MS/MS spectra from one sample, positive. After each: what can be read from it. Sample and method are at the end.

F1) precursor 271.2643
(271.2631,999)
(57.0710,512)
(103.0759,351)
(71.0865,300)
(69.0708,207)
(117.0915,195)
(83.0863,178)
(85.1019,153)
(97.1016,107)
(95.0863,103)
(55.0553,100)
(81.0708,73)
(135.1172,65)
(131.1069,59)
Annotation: Likely formula C17H34O2 ([M+H]+, ion C17H35O2+). Likely class: Fatty Acyls. Estimated probability 0.99. RT = 18.5 min.
Peak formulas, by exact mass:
- 271.2631: C17H35O2+ (precursor)
- 135.1172: C10H15+ (loss of C7H20O2)
- 131.1069: C7H15O2+ (loss of C10H20)
- 117.0915: C6H13O2+ (loss of C11H22)
- 103.0759: C5H11O2+ (loss of C12H24)
- 97.1016: C7H13+ (loss of C10H22O2)
- 95.0863: C7H11+ (loss of C10H24O2)
- 85.1019: C6H13+ (loss of C11H22O2)
- 83.0863: C6H11+ (loss of C11H24O2)
- 81.0708: C6H9+ (loss of C11H26O2)
- 71.0865: C5H11+
- 69.0708: C5H9+
- 57.0710: C4H9+
- 55.0553: C4H7+
Possible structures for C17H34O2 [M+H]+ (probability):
- Methyl hexadecanoate, CCCCCCCCCCCCCCCC(=O)OC 38%
- not listed 62%

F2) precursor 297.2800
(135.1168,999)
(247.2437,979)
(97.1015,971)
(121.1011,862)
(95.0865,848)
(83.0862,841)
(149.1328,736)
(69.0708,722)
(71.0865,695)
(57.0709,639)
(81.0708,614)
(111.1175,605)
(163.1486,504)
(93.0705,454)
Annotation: The ion is C19H37O2+. Likely class: Fatty Acyls. Estimated probability 1.00. RT = 18.3 min.
Peak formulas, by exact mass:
- 247.2437: C18H31+ (loss of CH6O2)
- 163.1486: C12H19+ (loss of C7H18O2)
- 149.1328: C11H17+ (loss of C8H20O2)
- 135.1168: C10H15+ (loss of C9H22O2)
- 121.1011: C9H13+ (loss of C10H24O2)
- 111.1175: C8H15+ (loss of C11H22O2)
- 97.1015: C7H13+
- 95.0865: C7H11+
- 93.0705: C7H9+
- 83.0862: C6H11+
- 81.0708: C6H9+
- 71.0865: C5H11+
- 69.0708: C5H9+
- 57.0709: C4H9+

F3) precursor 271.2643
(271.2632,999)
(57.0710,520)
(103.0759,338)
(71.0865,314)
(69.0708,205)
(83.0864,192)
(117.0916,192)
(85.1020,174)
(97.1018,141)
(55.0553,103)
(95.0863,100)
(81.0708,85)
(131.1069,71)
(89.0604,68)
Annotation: Likely formula C17H34O2 ([M+H]+, ion C17H35O2+). Likely class: Fatty Acyls. Estimated probability 0.99. RT = 18.4 min.
Peak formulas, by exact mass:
- 271.2632: C17H35O2+ (precursor)
- 131.1069: C7H15O2+ (loss of C10H20)
- 117.0916: C6H13O2+ (loss of C11H22)
- 103.0759: C5H11O2+ (loss of C12H24)
- 97.1018: C7H13+ (loss of C10H22O2)
- 95.0863: C7H11+ (loss of C10H24O2)
- 85.1020: C6H13+ (loss of C11H22O2)
- 83.0864: C6H11+ (loss of C11H24O2)
- 81.0708: C6H9+ (loss of C11H26O2)
- 71.0865: C5H11+
- 69.0708: C5H9+
- 57.0710: C4H9+
- 55.0553: C4H7+
Possible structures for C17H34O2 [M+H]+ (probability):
- Methyl hexadecanoate, CCCCCCCCCCCCCCCC(=O)OC 38%
- not listed 62%

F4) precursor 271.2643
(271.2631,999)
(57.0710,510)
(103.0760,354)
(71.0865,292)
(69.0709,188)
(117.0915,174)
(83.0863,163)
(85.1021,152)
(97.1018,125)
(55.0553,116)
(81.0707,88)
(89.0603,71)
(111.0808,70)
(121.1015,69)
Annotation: Likely formula C17H34O2 ([M+H]+, ion C17H35O2+). Estimated probability 0.99. RT = 18.2 min.
Peak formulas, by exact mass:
- 271.2631: C17H35O2+ (precursor)
- 121.1015: C9H13+ (loss of C8H22O2)
- 117.0915: C6H13O2+ (loss of C11H22)
- 111.0808: C7H11O+ (loss of C10H24O)
- 103.0760: C5H11O2+ (loss of C12H24)
- 97.1018: C7H13+ (loss of C10H22O2)
- 85.1021: C6H13+ (loss of C11H22O2)
- 83.0863: C6H11+ (loss of C11H24O2)
- 81.0707: C6H9+ (loss of C11H26O2)
- 71.0865: C5H11+
- 69.0709: C5H9+
- 57.0710: C4H9+
- 55.0553: C4H7+
Possible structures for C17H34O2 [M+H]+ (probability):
- Methyl hexadecanoate, CCCCCCCCCCCCCCCC(=O)OC 38%
- not listed 62%

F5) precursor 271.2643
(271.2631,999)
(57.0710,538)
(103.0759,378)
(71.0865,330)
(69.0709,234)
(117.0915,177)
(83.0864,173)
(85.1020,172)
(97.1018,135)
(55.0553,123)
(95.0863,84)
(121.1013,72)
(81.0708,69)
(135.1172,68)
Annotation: Likely formula C17H34O2 ([M+H]+, ion C17H35O2+). Likely class: Fatty Acyls. Estimated probability 0.99. RT = 18.2 min.
Peak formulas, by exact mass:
- 271.2631: C17H35O2+ (precursor)
- 135.1172: C10H15+ (loss of C7H20O2)
- 121.1013: C9H13+ (loss of C8H22O2)
- 117.0915: C6H13O2+ (loss of C11H22)
- 103.0759: C5H11O2+ (loss of C12H24)
- 97.1018: C7H13+ (loss of C10H22O2)
- 95.0863: C7H11+ (loss of C10H24O2)
- 85.1020: C6H13+ (loss of C11H22O2)
- 83.0864: C6H11+ (loss of C11H24O2)
- 81.0708: C6H9+ (loss of C11H26O2)
- 71.0865: C5H11+
- 69.0709: C5H9+
- 57.0710: C4H9+
- 55.0553: C4H7+
Possible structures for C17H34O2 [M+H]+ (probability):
- Methyl hexadecanoate, CCCCCCCCCCCCCCCC(=O)OC 38%
- not listed 62%

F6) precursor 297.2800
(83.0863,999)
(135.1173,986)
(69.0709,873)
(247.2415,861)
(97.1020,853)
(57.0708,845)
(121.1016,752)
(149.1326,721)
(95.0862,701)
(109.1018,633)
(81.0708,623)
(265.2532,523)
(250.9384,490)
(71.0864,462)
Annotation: The ion is C19H37O2+. Likely class: Fatty Acyls. Estimated probability 1.00. RT = 18.3 min.
Peak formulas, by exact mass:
- 265.2532: C18H33O+ (loss of CH4O)
- 149.1326: C11H17+ (loss of C8H20O2)
- 135.1173: C10H15+ (loss of C9H22O2)
- 121.1016: C9H13+ (loss of C10H24O2)
- 109.1018: C8H13+ (loss of C11H24O2)
- 97.1020: C7H13+
- 95.0862: C7H11+
- 83.0863: C6H11+
- 81.0708: C6H9+
- 71.0864: C5H11+
- 69.0709: C5H9+
- 57.0708: C4H9+

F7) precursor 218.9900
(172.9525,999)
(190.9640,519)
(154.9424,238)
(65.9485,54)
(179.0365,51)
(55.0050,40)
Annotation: Unknown. RT = 18.1 min

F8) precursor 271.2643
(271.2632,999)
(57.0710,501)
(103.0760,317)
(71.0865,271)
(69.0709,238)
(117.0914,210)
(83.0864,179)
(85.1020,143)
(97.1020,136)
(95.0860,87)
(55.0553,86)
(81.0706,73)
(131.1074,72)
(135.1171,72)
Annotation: Likely formula C17H34O2 ([M+H]+, ion C17H35O2+). Likely class: Fatty Acyls. Estimated probability 0.99. RT = 18.4 min.
Peak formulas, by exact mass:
- 271.2632: C17H35O2+ (precursor)
- 135.1171: C10H15+ (loss of C7H20O2)
- 131.1074: C7H15O2+ (loss of C10H20)
- 117.0914: C6H13O2+ (loss of C11H22)
- 103.0760: C5H11O2+ (loss of C12H24)
- 97.1020: C7H13+ (loss of C10H22O2)
- 95.0860: C7H11+ (loss of C10H24O2)
- 85.1020: C6H13+ (loss of C11H22O2)
- 83.0864: C6H11+ (loss of C11H24O2)
- 81.0706: C6H9+ (loss of C11H26O2)
- 71.0865: C5H11+
- 69.0709: C5H9+
- 57.0710: C4H9+
- 55.0553: C4H7+
Possible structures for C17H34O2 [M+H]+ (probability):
- Methyl hexadecanoate, CCCCCCCCCCCCCCCC(=O)OC 38%
- not listed 62%

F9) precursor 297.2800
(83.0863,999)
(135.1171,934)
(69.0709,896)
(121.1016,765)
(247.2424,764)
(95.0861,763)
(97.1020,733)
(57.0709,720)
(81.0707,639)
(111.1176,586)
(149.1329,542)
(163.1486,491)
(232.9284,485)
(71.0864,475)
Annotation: The ion is C19H37O2+. Likely class: Fatty Acyls. Estimated probability 1.00. RT = 18.6 min.
Peak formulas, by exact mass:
- 163.1486: C12H19+ (loss of C7H18O2)
- 149.1329: C11H17+ (loss of C8H20O2)
- 135.1171: C10H15+ (loss of C9H22O2)
- 121.1016: C9H13+ (loss of C10H24O2)
- 111.1176: C8H15+ (loss of C11H22O2)
- 97.1020: C7H13+
- 95.0861: C7H11+
- 83.0863: C6H11+
- 81.0707: C6H9+
- 71.0864: C5H11+
- 69.0709: C5H9+
- 57.0709: C4H9+

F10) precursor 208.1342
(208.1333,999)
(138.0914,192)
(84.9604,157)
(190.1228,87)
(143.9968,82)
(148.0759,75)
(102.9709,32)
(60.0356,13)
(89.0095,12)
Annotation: The ion is C12H18NO2+. Estimated probability 0.94. RT = 18.6 min.
Peak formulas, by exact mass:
- 208.1333: C12H18NO2+ (precursor)
- 190.1228: C12H16NO+ (loss of H2O)
- 148.0759: C9H10NO+ (loss of C3H8O)
- 138.0914: C8H12NO+ (loss of C4H6O)

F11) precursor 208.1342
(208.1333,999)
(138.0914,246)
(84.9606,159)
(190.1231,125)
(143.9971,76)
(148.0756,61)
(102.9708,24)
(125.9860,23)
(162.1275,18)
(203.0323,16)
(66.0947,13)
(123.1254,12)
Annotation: The ion is C12H18NO2+. Estimated probability 0.94. RT = 18.6 min.
Peak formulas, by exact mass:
- 208.1333: C12H18NO2+ (precursor)
- 190.1231: C12H16NO+ (loss of H2O)
- 148.0756: C9H10NO+ (loss of C3H8O)
- 138.0914: C8H12NO+ (loss of C4H6O)

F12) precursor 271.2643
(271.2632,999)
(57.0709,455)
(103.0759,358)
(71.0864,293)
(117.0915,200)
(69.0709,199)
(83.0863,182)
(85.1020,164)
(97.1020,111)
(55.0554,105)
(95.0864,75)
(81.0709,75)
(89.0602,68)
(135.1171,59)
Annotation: Likely formula C17H34O2 ([M+H]+, ion C17H35O2+). Likely class: Fatty Acyls. Estimated probability 0.99. RT = 18.2 min.
Peak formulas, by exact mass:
- 271.2632: C17H35O2+ (precursor)
- 135.1171: C10H15+ (loss of C7H20O2)
- 117.0915: C6H13O2+ (loss of C11H22)
- 103.0759: C5H11O2+ (loss of C12H24)
- 97.1020: C7H13+ (loss of C10H22O2)
- 95.0864: C7H11+ (loss of C10H24O2)
- 85.1020: C6H13+ (loss of C11H22O2)
- 83.0863: C6H11+ (loss of C11H24O2)
- 81.0709: C6H9+ (loss of C11H26O2)
- 71.0864: C5H11+
- 69.0709: C5H9+
- 57.0709: C4H9+
- 55.0554: C4H7+
Possible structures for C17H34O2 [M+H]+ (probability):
- Methyl hexadecanoate, CCCCCCCCCCCCCCCC(=O)OC 38%
- not listed 62%

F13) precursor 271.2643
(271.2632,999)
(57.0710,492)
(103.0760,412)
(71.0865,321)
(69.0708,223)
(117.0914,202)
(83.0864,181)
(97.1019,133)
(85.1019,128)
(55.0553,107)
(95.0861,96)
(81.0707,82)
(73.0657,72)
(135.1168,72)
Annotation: Likely formula C17H34O2 ([M+H]+, ion C17H35O2+). Likely class: Fatty Acyls. Estimated probability 0.99. RT = 18.1 min.
Peak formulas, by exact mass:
- 271.2632: C17H35O2+ (precursor)
- 135.1168: C10H15+ (loss of C7H20O2)
- 117.0914: C6H13O2+ (loss of C11H22)
- 103.0760: C5H11O2+ (loss of C12H24)
- 97.1019: C7H13+ (loss of C10H22O2)
- 95.0861: C7H11+ (loss of C10H24O2)
- 85.1019: C6H13+ (loss of C11H22O2)
- 83.0864: C6H11+ (loss of C11H24O2)
- 81.0707: C6H9+ (loss of C11H26O2)
- 73.0657: C4H9O+ (loss of C13H26O)
- 71.0865: C5H11+
- 69.0708: C5H9+
- 57.0710: C4H9+
- 55.0553: C4H7+
Possible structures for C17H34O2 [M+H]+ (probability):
- Methyl hexadecanoate, CCCCCCCCCCCCCCCC(=O)OC 38%
- not listed 62%

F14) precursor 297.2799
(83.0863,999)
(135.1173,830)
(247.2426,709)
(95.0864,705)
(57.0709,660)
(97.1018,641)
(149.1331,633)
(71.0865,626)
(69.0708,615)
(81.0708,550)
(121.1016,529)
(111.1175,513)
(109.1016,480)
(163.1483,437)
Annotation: The ion is C19H37O2+. Likely class: Fatty Acyls. Estimated probability 1.00. RT = 18.3 min.
Peak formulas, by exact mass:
- 247.2426: C18H31+ (loss of CH6O2)
- 163.1483: C12H19+ (loss of C7H18O2)
- 149.1331: C11H17+ (loss of C8H20O2)
- 135.1173: C10H15+ (loss of C9H22O2)
- 121.1016: C9H13+ (loss of C10H24O2)
- 111.1175: C8H15+ (loss of C11H22O2)
- 109.1016: C8H13+ (loss of C11H24O2)
- 97.1018: C7H13+
- 95.0864: C7H11+
- 83.0863: C6H11+
- 81.0708: C6H9+
- 71.0865: C5H11+
- 69.0708: C5H9+
- 57.0709: C4H9+

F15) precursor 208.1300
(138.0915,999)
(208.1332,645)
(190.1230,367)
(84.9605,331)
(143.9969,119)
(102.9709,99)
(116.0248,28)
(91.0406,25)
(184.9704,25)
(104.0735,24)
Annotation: Not annotated. RT = 18.4 min

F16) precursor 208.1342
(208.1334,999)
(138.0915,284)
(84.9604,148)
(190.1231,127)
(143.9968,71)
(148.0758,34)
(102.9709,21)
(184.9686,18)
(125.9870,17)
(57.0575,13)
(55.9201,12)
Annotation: The ion is C12H18NO2+. Estimated probability 0.94. RT = 18.6 min.
Peak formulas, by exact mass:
- 208.1334: C12H18NO2+ (precursor)
- 190.1231: C12H16NO+ (loss of H2O)
- 148.0758: C9H10NO+ (loss of C3H8O)
- 138.0915: C8H12NO+ (loss of C4H6O)

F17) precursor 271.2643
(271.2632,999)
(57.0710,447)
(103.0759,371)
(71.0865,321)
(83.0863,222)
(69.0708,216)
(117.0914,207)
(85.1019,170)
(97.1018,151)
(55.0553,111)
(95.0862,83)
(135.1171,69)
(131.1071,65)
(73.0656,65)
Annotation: Likely formula C17H34O2 ([M+H]+, ion C17H35O2+). Likely class: Fatty Acyls. Estimated probability 0.99. RT = 18.2 min.
Peak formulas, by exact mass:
- 271.2632: C17H35O2+ (precursor)
- 135.1171: C10H15+ (loss of C7H20O2)
- 131.1071: C7H15O2+ (loss of C10H20)
- 117.0914: C6H13O2+ (loss of C11H22)
- 103.0759: C5H11O2+ (loss of C12H24)
- 97.1018: C7H13+ (loss of C10H22O2)
- 95.0862: C7H11+ (loss of C10H24O2)
- 85.1019: C6H13+ (loss of C11H22O2)
- 83.0863: C6H11+ (loss of C11H24O2)
- 73.0656: C4H9O+ (loss of C13H26O)
- 71.0865: C5H11+
- 69.0708: C5H9+
- 57.0710: C4H9+
- 55.0553: C4H7+
Possible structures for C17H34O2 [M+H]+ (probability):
- Methyl hexadecanoate, CCCCCCCCCCCCCCCC(=O)OC 38%
- not listed 62%

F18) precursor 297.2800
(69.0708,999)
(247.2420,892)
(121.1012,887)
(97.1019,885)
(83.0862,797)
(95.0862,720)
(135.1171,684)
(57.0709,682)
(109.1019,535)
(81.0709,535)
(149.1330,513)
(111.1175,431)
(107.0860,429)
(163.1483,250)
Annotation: The ion is C19H37O2+. Likely class: Fatty Acyls. Estimated probability 1.00. RT = 18.1 min.
Peak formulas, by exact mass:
- 163.1483: C12H19+ (loss of C7H18O2)
- 149.1330: C11H17+ (loss of C8H20O2)
- 135.1171: C10H15+ (loss of C9H22O2)
- 121.1012: C9H13+ (loss of C10H24O2)
- 111.1175: C8H15+ (loss of C11H22O2)
- 109.1019: C8H13+ (loss of C11H24O2)
- 107.0860: C8H11+ (loss of C11H26O2)
- 97.1019: C7H13+
- 95.0862: C7H11+
- 83.0862: C6H11+
- 81.0709: C6H9+
- 69.0708: C5H9+
- 57.0709: C4H9+

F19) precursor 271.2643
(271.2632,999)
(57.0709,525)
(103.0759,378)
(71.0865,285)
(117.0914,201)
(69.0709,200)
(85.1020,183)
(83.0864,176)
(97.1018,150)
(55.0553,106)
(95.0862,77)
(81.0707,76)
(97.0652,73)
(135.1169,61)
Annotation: Likely formula C17H34O2 ([M+H]+, ion C17H35O2+). Likely class: Fatty Acyls. Estimated probability 0.99. RT = 18.4 min.
Peak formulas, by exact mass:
- 271.2632: C17H35O2+ (precursor)
- 135.1169: C10H15+ (loss of C7H20O2)
- 117.0914: C6H13O2+ (loss of C11H22)
- 103.0759: C5H11O2+ (loss of C12H24)
- 97.1018: C7H13+ (loss of C10H22O2)
- 97.0652: C6H9O+ (loss of C11H26O)
- 95.0862: C7H11+ (loss of C10H24O2)
- 85.1020: C6H13+ (loss of C11H22O2)
- 83.0864: C6H11+ (loss of C11H24O2)
- 81.0707: C6H9+ (loss of C11H26O2)
- 71.0865: C5H11+
- 69.0709: C5H9+
- 57.0709: C4H9+
- 55.0553: C4H7+
Possible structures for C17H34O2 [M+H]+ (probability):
- Methyl hexadecanoate, CCCCCCCCCCCCCCCC(=O)OC 38%
- not listed 62%

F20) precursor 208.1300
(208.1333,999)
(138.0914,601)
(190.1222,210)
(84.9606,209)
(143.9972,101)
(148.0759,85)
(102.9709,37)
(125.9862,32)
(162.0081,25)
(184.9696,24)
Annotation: Unassigned. RT = 18.5 min

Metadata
Species: Streptomyces coelicolor
Instrument: Diones UltiMate 3000
Preparation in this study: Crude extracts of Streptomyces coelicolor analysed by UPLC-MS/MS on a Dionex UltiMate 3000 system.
Data set: Streptomyces data August 2019
Keywords: Streptomyces
